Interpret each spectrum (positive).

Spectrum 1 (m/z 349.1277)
m/z 60.045:2.9 / 163.039:6.4 <C9H7O3+ (C9H14O4 lost)> / 167.070:100.0 <C9H11O3+ (C9H10O4 lost)> / 181.050:19.4 <C9H9O4+ (C9H12O3 lost)> / 331.190:5.5 / 349.128:4.6 <precursor>
Likely formula C18H20O7 ([M+H]+, ion C18H21O7+). Estimated probability 0.98. Retention time: 3.7 min.
Candidates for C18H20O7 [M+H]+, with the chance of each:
1,2-bis(4-hydroxy-3,5-dimethoxyphenyl)ethanone, COc1cc(CC(=O)c2cc(OC)c(O)c(OC)c2)cc(OC)c1O (35%)
COc1cc(OC)c2c(c1)OC(c1cc(O)c(O)c(OC)c1)C(O)C2 (6%)
Machaerol C, COc1ccc(C2COc3c(cc(O)c(OC)c3O)C2)c(O)c1OC (4%)
other (55%)

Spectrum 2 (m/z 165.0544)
m/z 79.054:7.4 <C6H7+ (C3H2O3 lost)> / 81.070:8.0 <C6H9+ (C3O3 lost)> / 91.054:6.0 <C7H7+ (C2H2O3 lost)> / 109.065:6.7 <C7H9O+ (C2O2 lost)> / 119.086:6.8 / 133.028:6.4 <C8H5O2+ (CH4O lost)> / 137.060:14.8 <C8H9O2+ (CO lost)> / 142.967:14.4 / 147.117:2.4 / 165.055:100.0 <precursor>
The ion is C9H9O3+. May be an in-source fragment. Estimated probability 0.99. Retention time: 3.7 min.

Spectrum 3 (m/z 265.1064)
m/z 151.075:6.8 <C9H11O2+ (C5H6O3 lost)> / 157.065:12.0 <C11H9O+ (C3H8O4 lost)> / 159.081:16.8 <C11H11O+ (C3H6O4 lost)> / 165.055:38.2 <C9H9O3+ (C5H8O2 lost)> / 165.091:100.0 <C10H13O2+ (C4H4O3 lost)> / 166.099:32.9 <C10H14O2+•> / 176.083:25.8 <C11H12O2+•> / 180.078:40.4 <C10H12O3+•> / 194.094:23.9 <C11H14O3+•> / 208.072:19.8 <C11H12O4+•>
The ion is C14H17O5+. Estimated probability 0.93. Retention time: 3.7 min.

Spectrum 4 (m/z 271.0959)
m/z 119.049:10.4 <C8H7O+ (C8H8O3 lost)> / 121.065:10.5 <C8H9O+ (C8H6O3 lost)> / 153.070:23.5 <C12H9+ (C4H6O4 lost)> / 155.085:12.8 <C12H11+ (C4H4O4 lost)> / 165.070:52.9 <C13H9+ (C3H6O4 lost)> / 183.080:56.7 <C13H11O+ (C3H4O3 lost)> / 193.064:13.3 <C14H9O+ (C2H6O3 lost)> / 211.075:49.8 <C14H11O2+ (C2H4O2 lost)> / 221.061:23.1 <C15H9O2+ (CH6O2 lost)> / 271.096:100.0 <precursor>
Likely formula C16H14O4 ([M+H]+, ion C16H15O4+). Likely class: Stilbenes. Estimated probability 0.91. Retention time: 3.6 min.
Candidates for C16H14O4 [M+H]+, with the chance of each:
COc1cc(C=Cc2ccc(O)c(C=O)c2)ccc1O (12%)
COc1cc(C=Cc2ccc(O)cc2)cc(C=O)c1O (in silico) (5%)
other (83%)

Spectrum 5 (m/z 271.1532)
m/z 67.055:28.3 <C5H7+> / 91.054:36.5 <C7H7+ (C7H16O5 lost)> / 107.086:39.8 <C8H11+ (C6H12O5 lost)> / 109.101:62.9 <C8H13+ (C6H10O5 lost)> / 133.101:100.0 <C10H13+ (C4H10O5 lost)> / 151.111:53.3 <C10H15O+ (C4H8O4 lost)> / 165.070:61.9 / 183.080:52.8 <C13H11O+ (CH12O4 lost)> / 211.075:58.1 / 271.154:28.4 <precursor>
The ion is C14H23O5+. Estimated probability 0.93. Retention time: 3.8 min.

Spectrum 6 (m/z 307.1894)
m/z 107.085:77.2 <C8H11+> / 121.101:10.4 <C9H13+ (C9H14O4 lost)> / 149.096:13.3 <C10H13O+ (C8H14O3 lost)> / 167.107:100.0 <C10H15O2+ (C8H12O2 lost)> / 175.112:14.1 <C12H15O+ (C6H12O3 lost)> / 191.143:11.1 <C13H19O+ (C5H8O3 lost)> / 247.169:16.0 <C16H23O2+ (C2H4O2 lost)> / 261.184:30.0 <C17H25O2+ (CH2O2 lost)> / 289.179:36.2 <C18H25O3+ (H2O lost)> / 307.190:73.8 <precursor>
Tentative composition C18H27O4+. Estimated probability 0.80. Retention time: 3.8 min.

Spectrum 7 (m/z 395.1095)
m/z 64.026:3.6 / 90.862:4.2 / 109.074:4.4 / 187.036:9.8 <C9H8NaO3+> / 200.044:28.2 <C10H9NaO3+•> / 201.051:22.8 <C10H10NaO3+ (C10H10O4 lost)> / 218.056:6.4 / 395.110:100.0 <precursor>
Likely formula C20H20O7 ([M+Na]+, ion C20H20NaO7+). Estimated probability 0.93. Retention time: 3.8 min.

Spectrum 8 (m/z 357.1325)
m/z 121.028:43.7 <C7H5O2+> / 247.096:40.9 <C14H15O4+ (C6H6O2 lost)> / 251.107:12.3 <C17H15O2+ (C3H6O4 lost)> / 253.086:29.1 <C16H13O3+ (C4H8O3 lost)> / 269.117:17.7 <C17H17O3+ (C3H4O3 lost)> / 297.111:36.2 <C18H17O4+ (C2H4O2 lost)> / 325.107:100.0 <C19H17O5+ (CH4O lost)> / 326.111:13.8 / 329.140:12.3 / 357.133:62.9 <precursor>
The ion is C20H21O6+. Estimated probability 0.99. Retention time: 3.8 min.

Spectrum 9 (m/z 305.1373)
m/z 107.086:1.6 / 137.023:5.6 <C7H5O3+ (C10H16O2 lost)> / 163.075:3.4 <C10H11O2+ (C7H10O3 lost)> / 177.055:74.4 <C10H9O3+ (C7H12O2 lost)> / 178.058:2.7 / 189.054:13.3 <C11H9O3+ (C6H12O2 lost)> / 203.070:12.1 <C12H11O3+ (C5H10O2 lost)> / 217.122:5.1 <C14H17O2+ (C3H4O3 lost)> / 259.132:9.4 <C16H19O3+ (CH2O2 lost)> / 305.138:100.0 <precursor>
Likely formula C17H20O5 ([M+H]+, ion C17H21O5+). Likely class: Prenol lipids. Estimated probability 0.99. Retention time: 3.8 min.
Candidates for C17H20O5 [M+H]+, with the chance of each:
CC1(C(=O)O)CCCC2(C)c3cc(O)c(O)cc3C(=O)CC12 (in silico) (9%)
CC1(C(=O)O)CCCC2(C)c3ccc(O)c(O)c3C(=O)CC12 (in silico) (6%)
other (85%)

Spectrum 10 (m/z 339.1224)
m/z 219.080:18.2 <C16H11O+ (C4H8O4 lost)> / 229.086:41.7 <C14H13O3+ (C6H6O2 lost)> / 251.106:55.4 <C17H15O2+ (C3H4O3 lost)> / 264.078:35.6 <C17H12O3+•> / 279.101:32.7 <C18H15O3+ (C2H4O2 lost)> / 293.080:15.9 / 307.096:100.0 <C19H15O4+ (CH4O lost)> / 308.102:20.7 / 311.127:78.0 <C19H19O4+ (CO lost)> / 339.122:69.1 <precursor>
The ion is C20H19O5+. May be an in-source fragment. Estimated probability 1.00. Retention time: 3.8 min.

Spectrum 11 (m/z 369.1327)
m/z 111.044:26.7 <C6H7O2+> / 125.060:22.8 <C7H9O2+> / 153.055:100.0 <C8H9O3+> / 216.078:21.1 <C13H12O3+•> / 229.087:21.2 <C14H13O3+ (C7H8O3 lost)> / 251.107:35.9 <C17H15O2+ (C4H6O4 lost)> / 264.078:16.4 <C17H12O3+•> / 279.101:17.4 <C18H15O3+ (C3H6O3 lost)> / 307.096:57.3 <C19H15O4+ (C2H6O2 lost)> / 339.123:25.7 <C20H19O5+ (CH2O lost)>
The ion is C21H21O6+. Estimated probability 0.99. Retention time: 3.8 min.

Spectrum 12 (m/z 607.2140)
m/z 232.070:7.3 <C11H13NaO4+•> / 361.105:8.0 <C20H18NaO5+> / 377.100:7.9 <C20H18NaO6+> / 380.122:11.6 <C20H21NaO6+•> / 381.129:7.8 / 392.123:16.5 <C21H21NaO6+•> / 395.109:17.0 <C20H20NaO7+> / 410.133:70.6 <C21H23NaO7+•> / 411.137:13.2 / 607.215:100.0 <precursor>
Likely formula C31H36O11 ([M+Na]+, ion C31H36NaO11+). Likely class: 2-arylbenzofuran flavonoids. Estimated probability 0.96. Retention time: 3.8 min.
Candidates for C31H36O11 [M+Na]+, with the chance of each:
buddlenol B, COc1cc(C(O)C(CO)Oc2c(OC)cc(C3Oc4c(OC)cc(C=CCO)cc4C3CO)cc2OC)ccc1O (47%)
other (53%)

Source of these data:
Instrument: Q Exactive
Preparation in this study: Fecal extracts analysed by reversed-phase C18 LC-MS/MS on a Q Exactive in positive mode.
Run type: medium control
Title: ONR Primary - Rat - fecal
Keywords: ONR, Stool, metabolomics, sleep, GNPS
Repository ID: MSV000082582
